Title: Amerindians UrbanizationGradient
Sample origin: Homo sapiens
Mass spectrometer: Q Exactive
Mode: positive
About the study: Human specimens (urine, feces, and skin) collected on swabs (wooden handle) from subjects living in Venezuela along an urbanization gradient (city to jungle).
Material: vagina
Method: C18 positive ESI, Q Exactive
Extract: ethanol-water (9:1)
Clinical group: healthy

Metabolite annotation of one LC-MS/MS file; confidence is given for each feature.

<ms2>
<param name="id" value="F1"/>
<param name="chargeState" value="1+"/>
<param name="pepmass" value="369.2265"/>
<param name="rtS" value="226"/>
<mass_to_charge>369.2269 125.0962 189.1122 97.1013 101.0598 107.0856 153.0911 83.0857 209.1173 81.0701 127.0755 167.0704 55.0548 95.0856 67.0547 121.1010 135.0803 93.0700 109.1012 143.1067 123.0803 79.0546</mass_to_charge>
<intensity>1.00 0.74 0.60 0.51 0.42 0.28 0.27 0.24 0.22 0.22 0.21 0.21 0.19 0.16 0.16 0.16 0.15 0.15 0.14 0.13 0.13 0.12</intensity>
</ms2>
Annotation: Composition C20H33O6+; not identified further.
Peak assignments: 369.2269: precursor; 209.1173: C12H17O3+; 189.1122: C9H17O4+; 167.0704: C9H11O3+; 153.0911: C9H13O2+; 143.1067: C8H15O2+; 135.0803: C9H11O+; 127.0755: C7H11O2+; 109.1012: C8H13+; 107.0856: C8H11+; 101.0598: C5H9O2+; 97.1013: C7H13+; 95.0856: C7H11+; 93.0700: C7H9+; 83.0857: C6H11+; 81.0701: C6H9+; 79.0546: C6H7+; 67.0547: C5H7+; 55.0548: C4H7+

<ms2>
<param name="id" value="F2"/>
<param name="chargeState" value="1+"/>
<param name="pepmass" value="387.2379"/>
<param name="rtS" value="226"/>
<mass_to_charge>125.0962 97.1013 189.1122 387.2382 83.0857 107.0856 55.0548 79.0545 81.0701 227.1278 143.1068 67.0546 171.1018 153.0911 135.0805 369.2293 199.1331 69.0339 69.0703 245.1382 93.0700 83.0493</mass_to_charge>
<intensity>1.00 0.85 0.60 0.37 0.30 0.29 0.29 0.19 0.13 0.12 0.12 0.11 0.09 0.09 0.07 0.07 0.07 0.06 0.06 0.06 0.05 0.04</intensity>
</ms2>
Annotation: Composition C20H35O7+; not identified further.
Peak assignments: 387.2382: precursor; 369.2293: C20H33O6+ (loss of H2O); 245.1382: C12H21O5+; 227.1278: C12H19O4+; 199.1331: C11H19O3+; 189.1122: C9H17O4+; 171.1018: C9H15O3+; 153.0911: C9H13O2+; 143.1068: C8H15O2+; 135.0805: C9H11O+; 107.0856: C8H11+; 97.1013: C7H13+; 93.0700: C7H9+; 83.0857: C6H11+; 83.0493: C5H7O+; 81.0701: C6H9+; 79.0545: C6H7+; 69.0703: C5H9+; 69.0339: C4H5O+; 67.0546: C5H7+; 55.0548: C4H7+

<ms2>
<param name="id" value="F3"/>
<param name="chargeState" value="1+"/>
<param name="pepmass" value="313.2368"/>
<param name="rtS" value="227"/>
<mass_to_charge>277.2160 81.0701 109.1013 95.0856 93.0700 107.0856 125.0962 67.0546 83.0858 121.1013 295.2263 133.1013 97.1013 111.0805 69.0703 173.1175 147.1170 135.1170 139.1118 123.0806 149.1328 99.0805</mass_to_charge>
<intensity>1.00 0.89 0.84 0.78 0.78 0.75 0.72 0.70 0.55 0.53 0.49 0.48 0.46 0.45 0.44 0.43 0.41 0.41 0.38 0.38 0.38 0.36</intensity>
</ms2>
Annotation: Composition C18H33O4+; not identified further.
Peak assignments: 295.2263: C18H31O3+ (loss of H2O); 277.2160: C18H29O2+ (loss of 2 H2O); 173.1175: C9H17O3+; 149.1328: C11H17+; 147.1170: C11H15+; 139.1118: C9H15O+; 135.1170: C10H15+; 111.0805: C7H11O+; 109.1013: C8H13+; 107.0856: C8H11+; 99.0805: C6H11O+; 97.1013: C7H13+; 95.0856: C7H11+; 93.0700: C7H9+; 83.0858: C6H11+; 81.0701: C6H9+; 69.0703: C5H9+; 67.0546: C5H7+

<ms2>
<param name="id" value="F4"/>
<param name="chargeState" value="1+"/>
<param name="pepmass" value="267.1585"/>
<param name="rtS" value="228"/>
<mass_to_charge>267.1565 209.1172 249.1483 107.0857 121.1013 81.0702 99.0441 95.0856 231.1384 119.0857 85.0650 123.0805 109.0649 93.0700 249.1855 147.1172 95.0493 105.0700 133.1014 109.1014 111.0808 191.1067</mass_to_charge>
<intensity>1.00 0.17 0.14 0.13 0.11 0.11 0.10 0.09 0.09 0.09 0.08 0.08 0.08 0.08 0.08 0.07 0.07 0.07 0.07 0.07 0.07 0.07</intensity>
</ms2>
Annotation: Not annotated.

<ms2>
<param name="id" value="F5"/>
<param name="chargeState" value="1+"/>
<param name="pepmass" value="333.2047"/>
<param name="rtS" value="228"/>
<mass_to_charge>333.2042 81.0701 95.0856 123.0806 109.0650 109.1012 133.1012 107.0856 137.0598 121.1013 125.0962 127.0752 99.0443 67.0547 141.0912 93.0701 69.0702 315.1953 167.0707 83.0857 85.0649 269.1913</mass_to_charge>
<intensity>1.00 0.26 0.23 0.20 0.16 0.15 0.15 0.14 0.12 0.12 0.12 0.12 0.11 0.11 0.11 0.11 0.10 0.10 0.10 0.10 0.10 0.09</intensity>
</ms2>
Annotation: Composition C20H29O4+; not identified further.
Peak assignments: 333.2042: precursor; 315.1953: C20H27O3+ (loss of H2O); 269.1913: C19H25O+ (loss of CH2O2 + H2O); 167.0707: C9H11O3+; 141.0912: C8H13O2+; 137.0598: C8H9O2+; 127.0752: C7H11O2+; 109.1012: C8H13+; 109.0650: C7H9O+; 107.0856: C8H11+; 99.0443: C5H7O2+; 95.0856: C7H11+; 93.0701: C7H9+; 85.0649: C5H9O+; 83.0857: C6H11+; 81.0701: C6H9+; 69.0702: C5H9+; 67.0547: C5H7+

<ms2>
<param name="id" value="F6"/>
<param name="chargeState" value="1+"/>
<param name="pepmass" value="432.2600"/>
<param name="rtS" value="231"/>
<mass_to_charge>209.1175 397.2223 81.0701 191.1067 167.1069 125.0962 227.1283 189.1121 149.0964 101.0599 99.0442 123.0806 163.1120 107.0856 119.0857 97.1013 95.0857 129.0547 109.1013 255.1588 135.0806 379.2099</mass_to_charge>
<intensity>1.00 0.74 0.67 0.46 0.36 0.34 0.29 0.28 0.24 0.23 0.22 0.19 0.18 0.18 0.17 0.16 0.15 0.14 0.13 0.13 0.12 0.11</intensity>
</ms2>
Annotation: Likely formula C21H34O8 ([M+NH4]+, ion C21H38NO8+).
Peak assignments: 397.2223: C21H33O7+ (loss of H2O + NH3); 379.2099: C21H31O6+ (loss of 2 H2O + NH3); 255.1588: C14H23O4+; 227.1283: C12H19O4+; 209.1175: C12H17O3+; 191.1067: C12H15O2+; 189.1121: C9H17O4+; 167.1069: C10H15O2+; 163.1120: C11H15O+; 149.0964: C10H13O+; 135.0806: C9H11O+; 129.0547: C6H9O3+; 119.0857: C9H11+; 109.1013: C8H13+; 107.0856: C8H11+; 101.0599: C5H9O2+; 99.0442: C5H7O2+; 97.1013: C7H13+; 95.0857: C7H11+; 81.0701: C6H9+

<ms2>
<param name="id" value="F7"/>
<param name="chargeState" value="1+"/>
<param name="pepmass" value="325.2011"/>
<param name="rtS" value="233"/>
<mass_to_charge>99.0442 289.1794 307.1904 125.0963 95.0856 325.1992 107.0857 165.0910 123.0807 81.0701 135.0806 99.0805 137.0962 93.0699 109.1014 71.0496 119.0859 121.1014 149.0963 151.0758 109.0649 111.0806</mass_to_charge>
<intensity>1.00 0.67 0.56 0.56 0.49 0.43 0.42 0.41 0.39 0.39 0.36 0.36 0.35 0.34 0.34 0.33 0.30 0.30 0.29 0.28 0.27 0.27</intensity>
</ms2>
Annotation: Composition C18H29O5+; not identified further.
Peak assignments: 325.1992: precursor; 307.1904: C18H27O4+ (loss of H2O); 289.1794: C18H25O3+ (loss of 2 H2O); 165.0910: C10H13O2+; 151.0758: C9H11O2+; 149.0963: C10H13O+; 137.0962: C9H13O+; 135.0806: C9H11O+; 119.0859: C9H11+; 111.0806: C7H11O+; 109.1014: C8H13+; 109.0649: C7H9O+; 107.0857: C8H11+; 99.0805: C6H11O+; 99.0442: C5H7O2+; 95.0856: C7H11+; 93.0699: C7H9+; 81.0701: C6H9+; 71.0496: C4H7O+

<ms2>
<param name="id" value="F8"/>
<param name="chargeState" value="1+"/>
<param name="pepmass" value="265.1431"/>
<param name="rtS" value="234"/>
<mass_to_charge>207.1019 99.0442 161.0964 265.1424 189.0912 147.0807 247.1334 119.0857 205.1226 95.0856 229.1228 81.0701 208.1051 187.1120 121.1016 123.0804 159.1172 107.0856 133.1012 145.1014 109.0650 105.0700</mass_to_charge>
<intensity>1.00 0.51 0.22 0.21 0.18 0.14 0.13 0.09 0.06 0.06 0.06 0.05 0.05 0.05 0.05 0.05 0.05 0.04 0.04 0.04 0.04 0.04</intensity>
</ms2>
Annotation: Composition C15H21O4+; not identified further.
Peak assignments: 265.1424: precursor; 247.1334: C15H19O3+ (loss of H2O); 229.1228: C15H17O2+ (loss of 2 H2O); 207.1019: C12H15O3+ (loss of C3H6O); 205.1226: C13H17O2+ (loss of C2H4O2); 189.0912: C12H13O2+ (loss of C3H8O2); 187.1120: C13H15O+ (loss of C2H6O3); 161.0964: C11H13O+; 159.1172: C12H15+; 147.0807: C10H11O+; 119.0857: C9H11+; 107.0856: C8H11+; 99.0442: C5H7O2+; 95.0856: C7H11+; 81.0701: C6H9+

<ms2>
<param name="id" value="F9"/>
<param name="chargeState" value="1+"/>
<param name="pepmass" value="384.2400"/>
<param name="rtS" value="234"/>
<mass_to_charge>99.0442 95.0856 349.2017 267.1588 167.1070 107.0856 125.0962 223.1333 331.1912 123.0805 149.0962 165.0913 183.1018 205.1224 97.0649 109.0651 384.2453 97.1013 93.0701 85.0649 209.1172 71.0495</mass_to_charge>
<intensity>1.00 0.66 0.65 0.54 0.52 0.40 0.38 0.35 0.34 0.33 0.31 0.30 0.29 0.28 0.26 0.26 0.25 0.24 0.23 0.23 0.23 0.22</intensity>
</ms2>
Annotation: Likely formula C20H30O6 ([M+NH4]+, ion C20H34NO6+).
Peak assignments: 349.2017: C20H29O5+ (loss of H2O + NH3); 331.1912: C20H27O4+ (loss of 2 H2O + NH3); 267.1588: C15H23O4+; 223.1333: C13H19O3+; 209.1172: C12H17O3+; 205.1224: C13H17O2+; 183.1018: C10H15O3+; 167.1070: C10H15O2+; 165.0913: C10H13O2+; 149.0962: C10H13O+; 109.0651: C7H9O+; 107.0856: C8H11+; 99.0442: C5H7O2+; 97.1013: C7H13+; 97.0649: C6H9O+; 95.0856: C7H11+; 93.0701: C7H9+; 85.0649: C5H9O+; 71.0495: C4H7O+

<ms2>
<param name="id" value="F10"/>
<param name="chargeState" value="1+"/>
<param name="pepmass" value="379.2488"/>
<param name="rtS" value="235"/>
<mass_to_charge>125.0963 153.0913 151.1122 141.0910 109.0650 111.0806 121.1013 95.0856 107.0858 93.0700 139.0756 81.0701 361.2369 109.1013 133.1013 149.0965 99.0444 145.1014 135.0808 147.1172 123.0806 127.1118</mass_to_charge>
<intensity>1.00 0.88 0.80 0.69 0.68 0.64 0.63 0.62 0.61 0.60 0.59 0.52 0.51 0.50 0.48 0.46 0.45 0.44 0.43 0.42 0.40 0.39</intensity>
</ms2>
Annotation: Likely formula C22H34O5 ([M+H]+, ion C22H35O5+).
Peak assignments: 361.2369: C22H33O4+ (loss of H2O); 153.0913: C9H13O2+; 151.1122: C10H15O+; 149.0965: C10H13O+; 147.1172: C11H15+; 145.1014: C11H13+; 141.0910: C8H13O2+; 139.0756: C8H11O2+; 135.0808: C9H11O+; 127.1118: C8H15O+; 111.0806: C7H11O+; 109.1013: C8H13+; 109.0650: C7H9O+; 107.0858: C8H11+; 99.0444: C5H7O2+; 95.0856: C7H11+; 93.0700: C7H9+; 81.0701: C6H9+

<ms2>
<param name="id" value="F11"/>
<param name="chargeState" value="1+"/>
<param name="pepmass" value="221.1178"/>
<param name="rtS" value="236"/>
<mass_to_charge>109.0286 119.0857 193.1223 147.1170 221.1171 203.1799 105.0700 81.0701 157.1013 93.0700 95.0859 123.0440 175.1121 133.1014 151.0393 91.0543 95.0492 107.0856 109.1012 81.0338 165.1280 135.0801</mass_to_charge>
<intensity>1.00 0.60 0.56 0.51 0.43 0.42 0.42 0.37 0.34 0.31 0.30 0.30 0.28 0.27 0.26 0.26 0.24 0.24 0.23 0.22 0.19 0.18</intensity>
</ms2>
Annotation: Composition C13H17O3+; not identified further.
Peak assignments: 221.1171: precursor; 193.1223: C12H17O2+ (loss of CO); 175.1121: C12H15O+ (loss of CH2O2); 165.1280: C11H17O+ (loss of C2O2); 157.1013: C12H13+ (loss of CH2O2 + H2O); 151.0393: C8H7O3+ (loss of C5H10); 147.1170: C11H15+ (loss of C2H2O3); 135.0801: C9H11O+ (loss of C4H6O2); 123.0440: C7H7O2+ (loss of C6H10O); 119.0857: C9H11+; 109.1012: C8H13+; 109.0286: C6H5O2+; 107.0856: C8H11+; 105.0700: C8H9+; 95.0859: C7H11+; 95.0492: C6H7O+; 93.0700: C7H9+; 91.0543: C7H7+; 81.0701: C6H9+; 81.0338: C5H5O+

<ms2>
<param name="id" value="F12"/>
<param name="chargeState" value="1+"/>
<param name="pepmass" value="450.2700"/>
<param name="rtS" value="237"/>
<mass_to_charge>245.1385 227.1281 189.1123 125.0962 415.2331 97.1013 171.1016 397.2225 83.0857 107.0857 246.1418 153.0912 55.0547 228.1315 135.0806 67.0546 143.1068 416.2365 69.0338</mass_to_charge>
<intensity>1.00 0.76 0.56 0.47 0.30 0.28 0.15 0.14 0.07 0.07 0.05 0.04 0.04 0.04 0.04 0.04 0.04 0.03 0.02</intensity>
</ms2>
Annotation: Best ion formula, uncertain: C21H40NO9+.
Peak assignments: 415.2331: C21H35O8+ (loss of H2O + NH3); 397.2225: C21H33O7+ (loss of 2 H2O + NH3); 245.1385: C12H21O5+; 227.1281: C12H19O4+; 189.1123: C9H17O4+; 171.1016: C9H15O3+; 153.0912: C9H13O2+; 107.0857: C8H11+; 97.1013: C7H13+; 83.0857: C6H11+; 55.0547: C4H7+
